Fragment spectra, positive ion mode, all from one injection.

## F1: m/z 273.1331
153.0905,100.00(C9H13O2+) 181.0853,16.06(C10H13O3+ (C3H8O3 lost))
125.0956,13.65(C8H13O+) 199.0960,10.96(C10H15O4+ (C3H6O2 lost))
135.0799,9.92(C9H11O+) 245.1291,8.17
107.0850,6.40(C8H11+) 93.0694,2.74
227.1051,2.43 171.1009,2.23
What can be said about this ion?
Composition C13H21O6+; not identified further. Observed at 206 s.

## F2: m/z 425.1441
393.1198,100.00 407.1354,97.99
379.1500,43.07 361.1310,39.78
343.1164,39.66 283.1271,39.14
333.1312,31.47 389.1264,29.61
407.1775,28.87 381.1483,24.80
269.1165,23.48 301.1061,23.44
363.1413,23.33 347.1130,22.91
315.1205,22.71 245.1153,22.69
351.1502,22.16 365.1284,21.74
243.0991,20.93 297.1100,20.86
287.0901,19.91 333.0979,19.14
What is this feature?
Not annotated. Observed at 215 s.

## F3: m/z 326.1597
326.1588,100.00(precursor) 280.1537,75.10(C15H22NO4+ (CH2O2 lost))
248.1275,28.42(C14H18NO3+ (C2H6O3 lost)) 203.1062,26.95(C13H15O2+)
266.1381,23.49(C14H20NO4+ (C2H4O2 lost)) 175.1113,19.60(C12H15O+)
193.1218,19.40(C12H17O2+) 294.1326,15.78(C15H20NO5+ (CH4O lost))
308.1485,13.66(C16H22NO5+ (H2O lost)) 230.1171,11.69(C14H16NO2+ (C2H8O4 lost))
95.0851,11.61(C7H11+) 202.1221,10.97(C13H16NO+)
221.1165,8.83(C13H17O3+) 155.1062,8.66(C9H15O2+)
161.0957,7.68(C11H13O+) 74.0233,7.29
165.0906,7.10(C10H13O2+) 220.1325,6.78(C13H18NO2+)
308.1125,6.52 276.1221,6.33(C15H18NO4+ (CH6O2 lost))
234.1483,6.10(C14H20NO2+ (C2H4O4 lost)) 191.1061,5.84(C12H15O2+)
Identity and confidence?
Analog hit: 3-Pyrrolidineacetic acid, 2-carboxy-4-[(1Z,3E,5R)-5-carboxy-1-methyl-1,3-hexadien-1-yl]-, (2S,3S,4S)- | CC(=CC=CC(C)C(=O)O)C1CNC(C(=O)O)C1CC(=O)O | [M+H]+ | delta +14.0157 | +CH2. Ion C16H24NO6+, neutral C16H23NO6. The formula is firmer than the structure. Observed at 226 s.

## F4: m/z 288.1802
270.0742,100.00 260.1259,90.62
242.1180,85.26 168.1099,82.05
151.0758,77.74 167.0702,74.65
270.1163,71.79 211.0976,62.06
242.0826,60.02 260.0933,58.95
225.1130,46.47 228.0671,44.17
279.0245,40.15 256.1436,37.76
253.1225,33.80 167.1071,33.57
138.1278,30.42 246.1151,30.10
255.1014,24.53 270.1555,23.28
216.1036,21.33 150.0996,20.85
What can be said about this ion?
Not annotated. Observed at 243 s.

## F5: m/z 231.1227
143.0698,100.00(C7H11O3+ (C4H8O2 lost)) 231.1215,41.55(precursor)
111.0799,29.74(C7H11O+) 161.0803,13.84(C7H13O4+ (C4H6O lost))
175.0960,12.68(C8H15O4+ (C3H4O lost)) 157.0854,8.70(C8H13O3+ (C3H6O2 lost))
69.0695,8.11(C5H9+) 125.0592,7.58(C7H9O2+)
129.0905,7.35(C7H13O2+) 97.0643,6.24(C6H9O+)
115.0749,3.08 153.0905,2.57
137.0956,2.55
What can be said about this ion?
Composition C11H19O5+; not identified further. Observed at 246 s.

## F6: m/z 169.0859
169.0856,100.00(precursor) 127.0749,40.14(C7H11O2+ (C2H2O lost))
151.0749,17.97(C9H11O2+ (H2O lost)) 141.0905,11.91(C8H13O2+ (CO lost))
123.0800,5.50(C8H11O+ (CH2O2 lost)) 109.0643,4.23(C7H9O+ (C2H4O2 lost))
99.0435,1.82(C5H7O2+ (C4H6O lost)) 81.0695,0.99
85.0645,0.87
What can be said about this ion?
Likely formula C9H12O3 ([M+H]+, ion C9H13O3+). Observed at 247 s.
Ranked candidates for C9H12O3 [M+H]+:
3-methyl-4,7-dioxooct-2-enal, CC(=O)CCC(=O)C(C)=CC=O: 0.06
3-acetyl-4-methylhex-3-ene-2,5-dione, CC(=O)C(C)=C(C(C)=O)C(C)=O: 0.05
4-acetylhept-3-ene-2,6-dione, CC(=O)C=C(CC(C)=O)C(C)=O: 0.04
CC(=O)C1=C(C)OC2OCCC12: 0.04
something else: 0.81

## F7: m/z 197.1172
197.1170,100.00(precursor) 179.1064,56.84(C11H15O2+ (H2O lost))
135.1166,22.09(C10H15+ (CH2O3 lost)) 161.0958,9.69(C11H13O+ (2 H2O lost))
107.0852,5.58(C8H11+ (C3H6O3 lost)) 133.1010,5.07(C10H13+ (CH2O2 + H2O lost))
151.1115,1.87(C10H15O+ (CH2O2 lost)) 93.0695,1.17(C7H9+)
137.0958,1.15(C9H13O+ (C2H4O2 lost))
What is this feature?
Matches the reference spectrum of Loliolide. Formula C11H16O3, ion [M+H]+, structure CC1(C)CC(O)CC2(C)OC(=O)C=C12. Observed at 258 s.

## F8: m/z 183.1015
183.1014,100.00(precursor) 123.0800,89.55(C8H11O+ (C2H4O2 lost))
151.0750,17.72(C9H11O2+ (CH4O lost)) 165.0906,14.27(C10H13O2+ (H2O lost))
133.0644,8.07(C9H9O+ (CH6O2 lost)) 109.0644,6.73(C7H9O+ (C3H6O2 lost))
105.0695,6.46(C8H9+ (C2H6O3 lost)) 169.0856,3.94(C9H13O3+ (CH2 lost))
95.0851,2.20 141.0907,1.80
What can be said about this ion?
Composition C10H15O3+; not identified further. Observed at 287 s.

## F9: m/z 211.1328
211.1322,100.00(precursor) 95.0487,74.34(C6H7O+)
193.1218,48.38(C12H17O2+ (H2O lost)) 151.1113,22.57(C10H15O+ (C2H4O2 lost))
133.1008,18.78(C10H13+ (C2H6O3 lost)) 175.1113,16.09(C12H15O+ (2 H2O lost))
147.1164,13.05(C11H15+ (CH2O2 + H2O lost)) 135.0800,11.40(C9H11O+ (C3H8O2 lost))
109.0643,9.92(C7H9O+) 165.1270,9.84(C11H17O+ (CH2O2 lost))
193.0867,7.06 149.0956,7.00(C10H13O+ (C2H6O2 lost))
183.1162,6.59 97.0642,5.99(C6H9O+)
157.1006,5.94(C12H13+ (3 H2O lost)) 105.0694,5.59(C8H9+)
183.0796,5.21 151.0751,5.12(C9H11O2+ (C3H8O lost))
111.0437,4.87(C6H7O2+) 91.0537,4.59(C7H7+)
107.0851,4.59(C8H11+) 121.1008,4.40(C9H13+ (C3H6O3 lost))
Identity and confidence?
Likely formula C12H18O3 ([M+H]+, ion C12H19O3+). Observed at 299 s.

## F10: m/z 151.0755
123.0800,100.00(C8H11O+ (CO lost)) 151.0749,61.23(precursor)
105.0694,13.02(C8H9+ (CH2O2 lost)) 133.0644,4.65(C9H9O+ (H2O lost))
95.0851,2.72
Which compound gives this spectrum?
Composition C9H11O2+; not identified further. Observed at 300 s.

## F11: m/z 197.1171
197.1164,100.00(precursor) 165.0904,69.14(C10H13O2+ (CH4O lost))
123.0799,68.99(C8H11O+ (C3H6O2 lost)) 137.0955,30.69(C9H13O+ (C2H4O2 lost))
179.1061,11.96(C11H15O2+ (H2O lost)) 119.0850,10.83(C9H11+ (C2H6O3 lost))
147.0799,10.50(C10H11O+ (CH6O2 lost)) 187.0535,5.80
185.0381,3.91 105.0693,3.68(C8H9+ (C3H8O3 lost))
191.0485,3.57 183.1010,3.30
169.1005,2.50 135.1162,2.44
97.0642,1.82(C6H9O+) 109.0643,1.72(C7H9O+ (C4H8O2 lost))
173.0381,1.72 109.1005,1.63(C8H13+ (C3H4O3 lost))
93.0693,1.60(C7H9+) 95.0850,1.54(C7H11+)
163.0535,1.51
Which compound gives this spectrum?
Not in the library, but it fragments like Methyl jasmonate (CCC=CCC1C(=O)CCC1CC(=O)OC) offset by -28.0313 = -C2H4. So [M+H]+ of C11H16O3. Treat the relationship as a lead only. Observed at 340 s.

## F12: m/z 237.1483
237.1464,100.00(precursor) 163.0749,79.20(C10H11O2+ (C4H10O lost))
177.0905,20.09(C11H13O2+ (C3H8O lost)) 205.0853,14.27
159.1163,11.51(C12H15+ (C2H6O3 lost)) 219.1372,8.26(C14H19O2+ (H2O lost))
181.0856,7.82(C10H13O3+ (C4H8 lost)) 177.1269,5.29(C12H17O+ (C2H4O2 lost))
195.1011,5.05(C11H15O3+ (C3H6 lost)) 129.0542,4.33(C6H9O3+)
193.0855,4.27(C11H13O3+ (C3H8 lost)) 219.1004,3.41
121.0642,2.96 161.0592,2.63
191.1425,2.41 159.0801,2.36
149.0955,2.31 173.1324,2.16
191.1065,2.10 201.1263,1.95
135.0798,1.94 111.0437,1.87
Annotation?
Composition C14H21O3+; not identified further. Observed at 351 s.

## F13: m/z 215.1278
137.0957,100.00(C9H13O+ (C2H6O3 lost)) 165.0905,89.48(C10H13O2+ (CH6O2 lost))
119.0851,67.73(C9H11+ (C2H8O4 lost)) 201.1116,67.01(C10H17O4+ (CH2 lost))
147.0801,18.63(C10H11O+ (CH8O3 lost)) 197.1168,16.20(C11H17O3+ (H2O lost))
183.1011,15.03(C10H15O3+ (CH4O lost)) 187.1112,8.44
155.1063,7.10(C9H15O2+ (C2H4O2 lost)) 95.0852,5.33(C7H11+)
101.0229,5.10(C4H5O3+) 173.0956,3.60
197.0962,3.55 109.1004,3.50
169.1003,3.25 187.0752,2.83
159.1165,2.70 123.0799,2.42
93.0694,2.15 187.1472,2.09
Which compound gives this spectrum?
Composition C11H19O4+; not identified further. Observed at 357 s.

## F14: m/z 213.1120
181.0853,100.00(C10H13O3+ (CH4O lost)) 153.0905,18.74(C9H13O2+ (C2H4O2 lost))
135.0799,17.41(C9H11O+ (C2H6O3 lost)) 199.0958,13.20(C10H15O4+ (CH2 lost))
213.1103,5.27(precursor) 139.0748,4.61(C8H11O2+ (C3H6O2 lost))
163.0748,3.75 129.0540,2.37
93.0693,2.12
What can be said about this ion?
Composition C11H17O4+; not identified further. Observed at 363 s.

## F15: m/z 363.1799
363.1765,100.00(precursor) 345.1680,14.59(C20H25O5+ (H2O lost))
317.1734,7.90(C19H25O4+ (CH2O2 lost)) 299.1626,6.34(C19H23O3+ (CH2O2 + H2O lost))
327.1581,5.99(C20H23O4+ (2 H2O lost)) 303.1577,4.56(C18H23O4+ (C2H4O2 lost))
271.1681,3.90(C18H23O2+ (C2H4O4 lost)) 281.1517,3.25(C19H21O2+ (CH6O4 lost))
285.1473,3.18(C18H21O3+ (C2H6O3 lost)) 243.1360,3.04(C16H19O2+)
345.1309,2.98 203.1055,2.80(C13H15O2+)
271.1301,2.77 257.1523,2.63(C17H21O2+)
303.1217,2.56(C17H19O5+ (C3H8O lost)) 345.2050,2.45
301.1786,2.40(C19H25O3+ (CH2O3 lost)) 289.1762,2.40
317.1377,2.23(C18H21O5+ (C2H6O lost)) 243.1006,2.19(C15H15O3+)
257.1163,2.14(C16H17O3+) 229.1222,2.09(C15H17O2+)
Annotation?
Likely formula C20H26O6 ([M+H]+, ion C20H27O6+). Observed at 374 s.

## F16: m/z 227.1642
209.1528,100.00(C13H21O2+ (H2O lost)) 123.0799,6.81(C8H11O+)
169.0854,6.35(C9H13O3+ (C4H10 lost)) 199.1108,2.83
149.0956,2.57 191.1061,2.37
Best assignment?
Composition C13H23O3+; not identified further. Observed at 377 s.

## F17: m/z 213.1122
199.0961,100.00(C10H15O4+ (CH2 lost)) 181.0855,53.61(C10H13O3+ (CH4O lost))
163.0750,51.98(C10H11O2+ (CH6O2 lost)) 153.0906,45.12(C9H13O2+ (C2H4O2 lost))
135.0801,35.45(C9H11O+ (C2H6O3 lost)) 107.0851,10.84(C8H11+)
213.1096,8.66(precursor) 125.0957,7.70(C8H13O+ (C3H4O3 lost))
185.0956,6.72 117.0695,5.70(C9H9+ (C2H8O4 lost))
93.0694,4.08(C7H9+) 185.1319,3.98
145.0645,3.60 121.0643,3.28
157.1005,2.94 171.1165,2.86
119.0853,2.42 99.0436,2.27
115.0381,2.08 169.1009,2.02
What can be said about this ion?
Composition C11H17O4+; not identified further. Observed at 378 s.

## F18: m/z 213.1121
199.0958,100.00(C10H15O4+ (CH2 lost)) 181.0853,55.98(C10H13O3+ (CH4O lost))
153.0904,46.20(C9H13O2+ (C2H4O2 lost)) 163.0748,43.46(C10H11O2+ (CH6O2 lost))
213.1089,33.16(precursor) 135.0801,32.35(C9H11O+ (C2H6O3 lost))
185.0957,25.28 171.1159,14.81
185.1319,13.90 157.1009,13.78
107.0852,11.21(C8H11+) 171.0806,9.91
195.1159,9.15 195.1375,7.46
169.1004,7.33 117.0690,7.15(C9H9+ (C2H8O4 lost))
125.0953,6.89(C8H13O+ (C3H4O3 lost)) 198.1029,6.45
143.0843,6.34
Annotation?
Likely formula C11H16O4 ([M+H]+, ion C11H17O4+). Observed at 379 s.

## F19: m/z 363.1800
363.1771,100.00(precursor) 345.1683,10.38(C20H25O5+ (H2O lost))
317.1738,7.54(C19H25O4+ (CH2O2 lost)) 219.1008,7.48(C13H15O3+)
191.1060,7.04(C12H15O2+) 299.1635,6.98(C19H23O3+ (CH2O2 + H2O lost))
327.1571,6.27(C20H23O4+ (2 H2O lost)) 285.1079,5.27
285.1477,5.26(C18H21O3+ (C2H6O3 lost)) 303.1584,5.10(C18H23O4+ (C2H4O2 lost))
203.1063,4.16(C13H15O2+) 317.1376,3.55(C18H21O5+ (C2H6O lost))
313.1003,3.55 257.1533,3.49(C17H21O2+)
229.1218,3.11(C15H17O2+) 271.1685,3.09(C18H23O2+ (C2H4O4 lost))
151.0750,3.00(C9H11O2+) 345.2051,2.85
243.1375,2.80(C16H19O2+) 267.1385,2.73
331.1530,2.71(C19H23O5+ (CH4O lost)) 319.1504,2.68
What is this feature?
Likely formula C20H26O6 ([M+H]+, ion C20H27O6+). Observed at 393 s.

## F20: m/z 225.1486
225.1478,100.00(precursor) 183.1375,42.50(C11H19O2+ (C2H2O lost))
161.1321,30.98(C12H17+ (CH2O2 + H2O lost)) 207.1375,29.25(C13H19O2+ (H2O lost))
219.0802,19.52 189.1269,17.37(C13H17O+ (2 H2O lost))
193.1217,16.82(C12H17O2+ (CH4O lost)) 205.0644,16.61
179.1428,16.25(C12H19O+ (CH2O2 lost)) 109.0644,12.22(C7H9O+)
165.1270,11.08(C11H17O+ (C2H4O2 lost)) 197.0956,11.00
95.0851,9.33(C7H11+) 151.0751,8.50(C9H11O2+ (C4H10O lost))
123.0803,8.46(C8H11O+) 147.1163,8.34(C11H15+ (C2H6O3 lost))
197.1530,8.27(C12H21O2+ (CO lost)) 137.0957,7.84(C9H13O+ (C4H8O2 lost))
133.1009,7.62(C10H13+ (C3H8O3 lost)) 171.1159,7.50(C13H15+ (3 H2O lost))
197.1330,7.33 119.0851,7.29(C9H11+)
Best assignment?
Composition C13H21O3+; not identified further. Observed at 405 s.

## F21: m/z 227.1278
195.1011,100.00(C11H15O3+ (CH4O lost)) 131.0851,20.98(C10H11+ (C2H8O4 lost))
149.0956,18.69(C10H13O+ (C2H6O3 lost)) 167.1061,17.40(C10H15O2+ (C2H4O2 lost))
153.0906,11.91(C9H13O2+ (C3H6O2 lost)) 199.1116,7.38
121.1008,6.68(C9H13+) 177.0906,6.44(C11H13O2+ (CH6O2 lost))
209.1656,6.25 100.1116,5.82
213.1119,5.43(C11H17O4+ (CH2 lost)) 185.0947,5.05
133.1005,3.56 91.0538,3.44
171.1163,3.37 119.0849,3.24
199.1467,3.21 139.1118,3.09
185.1320,2.55 209.1318,2.52
107.0848,2.46 199.0745,2.20
What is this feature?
Likely formula C12H18O4 ([M+H]+, ion C12H19O4+). Observed at 411 s.

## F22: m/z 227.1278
167.1061,100.00(C10H15O2+ (C2H4O2 lost)) 213.1114,25.10(C11H17O4+ (CH2 lost))
195.1009,21.68(C11H15O3+ (CH4O lost)) 149.0956,18.40(C10H13O+ (C2H6O3 lost))
139.1111,11.46(C9H15O+ (C3H4O3 lost)) 121.1006,9.68(C9H13+)
177.0906,6.65(C11H13O2+ (CH6O2 lost)) 199.1107,4.76
209.1651,4.42 100.1115,4.32
111.0433,4.00 107.0850,3.65
95.0848,3.57 131.0849,3.18
133.1005,2.89 185.1170,2.61
157.1008,2.59 209.0961,2.33
185.0957,2.22 185.1319,2.01
What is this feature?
Likely formula C12H18O4 ([M+H]+, ion C12H19O4+). Observed at 428 s.

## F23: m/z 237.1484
237.1448,100.00(precursor) 195.1373,43.68(C12H19O2+ (C2H2O lost))
179.1060,31.99(C11H15O2+ (C3H6O lost)) 177.1268,21.94(C12H17O+ (C2H4O2 lost))
149.1320,14.91(C11H17+ (C3H4O3 lost)) 219.1370,11.30(C14H19O2+ (H2O lost))
161.0955,8.76(C11H13O+ (C3H8O2 lost)) 153.0904,8.61(C9H13O2+ (C5H8O lost))
159.1164,8.61(C12H15+ (C2H6O3 lost)) 177.0903,7.60(C11H13O2+ (C3H8O lost))
83.0851,6.95(C6H11+) 137.0958,6.74(C9H13O+)
111.0436,6.13(C6H7O2+) 107.0850,5.67(C8H11+)
139.0749,5.66(C8H11O2+ (C6H10O lost)) 121.1007,5.16(C9H13+)
109.1007,4.83(C8H13+) 205.0853,4.41
133.1006,4.29(C10H13+) 167.1425,4.24(C11H19O+ (C3H2O2 lost))
135.0800,4.17(C9H11O+) 191.1423,4.11(C13H19O+ (CH2O2 lost))
Annotation?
Composition C14H21O3+; not identified further. Observed at 433 s.

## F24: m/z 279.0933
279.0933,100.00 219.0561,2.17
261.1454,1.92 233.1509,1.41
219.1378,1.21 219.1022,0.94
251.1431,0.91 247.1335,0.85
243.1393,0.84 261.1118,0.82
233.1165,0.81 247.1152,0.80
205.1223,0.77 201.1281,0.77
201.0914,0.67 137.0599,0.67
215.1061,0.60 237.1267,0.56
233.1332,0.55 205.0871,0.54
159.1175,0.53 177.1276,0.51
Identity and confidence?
Unassigned. Observed at 442 s.

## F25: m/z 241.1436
163.1113,100.00(C11H15O+ (C2H6O3 lost)) 125.0593,66.26(C7H9O2+)
111.0436,48.41(C6H7O2+) 209.1167,39.16(C12H17O3+ (CH4O lost))
191.1061,23.33(C12H15O2+ (CH6O2 lost)) 143.0699,18.41(C7H11O3+ (C6H10O lost))
111.0800,7.98(C7H11O+) 135.1167,5.92(C10H15+)
85.0644,5.91(C5H9O+) 175.0960,5.81(C8H15O4+ (C5H6 lost))
129.0542,5.33(C6H9O3+) 145.1006,4.22(C11H13+ (C2H8O4 lost))
213.1271,3.90 161.0800,3.30
199.1108,3.25 195.1164,3.16
223.1116,2.76 181.1220,2.62
223.0531,2.49 97.0643,2.45
157.0855,2.41 213.0903,2.31
Which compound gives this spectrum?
Composition C13H21O4+; not identified further. Observed at 445 s.

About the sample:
Source given for the study: environmental samples
Instrument: LTQ Orbitrap Elite
Run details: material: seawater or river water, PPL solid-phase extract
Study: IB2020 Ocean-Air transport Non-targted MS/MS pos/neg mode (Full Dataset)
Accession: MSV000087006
